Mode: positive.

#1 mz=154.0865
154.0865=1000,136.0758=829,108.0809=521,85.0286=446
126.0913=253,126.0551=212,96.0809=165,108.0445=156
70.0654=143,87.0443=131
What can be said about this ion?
The ion is C8H12NO2+. Confidence 1.00. Elutes at 6.5 min.
Fragment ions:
- 154.0865 C8H12NO2+ precursor
- 136.0758 C8H10NO+ loss of H2O
- 126.0913 C7H12NO+ loss of CO
- 126.0551 C6H8NO2+ loss of C2H4
- 108.0809 C7H10N+ loss of CH2O2
- 108.0445 C6H6NO+ loss of C2H6O
- 96.0809 C6H10N+ loss of C2H2O2
- 87.0443 C4H7O2+ loss of C4H5N
- 85.0286 C4H5O2+ loss of C4H7N
- 70.0654 C4H8N+ loss of C4H4O2

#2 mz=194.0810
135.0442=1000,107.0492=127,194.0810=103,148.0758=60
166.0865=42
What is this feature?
The ion is C10H12NO3+. Confidence 0.99. Elutes at 6.5 min.
Fragment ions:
- 194.0810 C10H12NO3+ precursor
- 166.0865 C9H12NO2+ loss of CO
- 148.0758 C9H10NO+ loss of CH2O2
- 135.0442 C8H7O2+ loss of C2H5NO
- 107.0492 C7H7O+ loss of C3H5NO2

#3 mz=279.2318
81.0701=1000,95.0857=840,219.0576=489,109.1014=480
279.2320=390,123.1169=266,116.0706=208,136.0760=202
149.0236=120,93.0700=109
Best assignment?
The ion is C18H31O2+. Confidence 1.00. Elutes at 6.5 min.
Fragment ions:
- 279.2320 C18H31O2+ precursor
- 123.1169 C9H15+ loss of C9H16O2
- 109.1014 C8H13+ loss of C10H18O2
- 95.0857 C7H11+ loss of C11H20O2
- 93.0700 C7H9+ loss of C11H22O2
- 81.0701 C6H9+ loss of C12H22O2

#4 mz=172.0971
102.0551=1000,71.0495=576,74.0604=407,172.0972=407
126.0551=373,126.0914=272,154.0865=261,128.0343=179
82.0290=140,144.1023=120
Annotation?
Ion C8H14NO3+, likely [M+H]+ of C8H13NO3; structure open. Confidence 0.92. Elutes at 6.5 min.
Chance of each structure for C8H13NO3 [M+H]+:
- C4-homoserine lactone, CCCC(=O)NC1CCOC1=O, p=0.11
- none of these, p=0.89
Fragment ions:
- 172.0972 C8H14NO3+ precursor
- 154.0865 C8H12NO2+ loss of H2O
- 144.1023 C7H14NO2+ loss of CO
- 128.0343 C5H6NO3+ loss of C3H8
- 126.0914 C7H12NO+ loss of CH2O2
- 126.0551 C6H8NO2+ loss of C2H6O
- 102.0551 C4H8NO2+ loss of C4H6O
- 82.0290 C4H4NO+ loss of C4H10O2
- 74.0604 C3H8NO+ loss of C5H6O2
- 71.0495 C4H7O+ loss of C4H7NO2

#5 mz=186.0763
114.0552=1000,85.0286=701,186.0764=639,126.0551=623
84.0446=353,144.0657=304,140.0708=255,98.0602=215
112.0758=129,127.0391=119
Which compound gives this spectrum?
The ion is C8H12NO4+. Confidence 1.00. Elutes at 6.5 min.
Fragment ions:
- 186.0764 C8H12NO4+ precursor
- 144.0657 C6H10NO3+ loss of C2H2O
- 140.0708 C7H10NO2+ loss of CH2O2
- 127.0391 C6H7O3+ loss of C2H5NO
- 126.0551 C6H8NO2+ loss of C2H4O2
- 114.0552 C5H8NO2+ loss of C3H4O2
- 112.0758 C6H10NO+ loss of C2H2O3
- 98.0602 C5H8NO+ loss of C3H4O3
- 85.0286 C4H5O2+ loss of C4H7NO2
- 84.0446 C4H6NO+ loss of C4H6O3

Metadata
Source: Solanum lycopersicum
Mass spectrometer: Q Exactive
Sample metadata: method: Scherzo column, positive ESI, Q Exactive; material: Placenta; extract: methanol-water (1:1)
Project: Tomato Endophyte Positive Mode
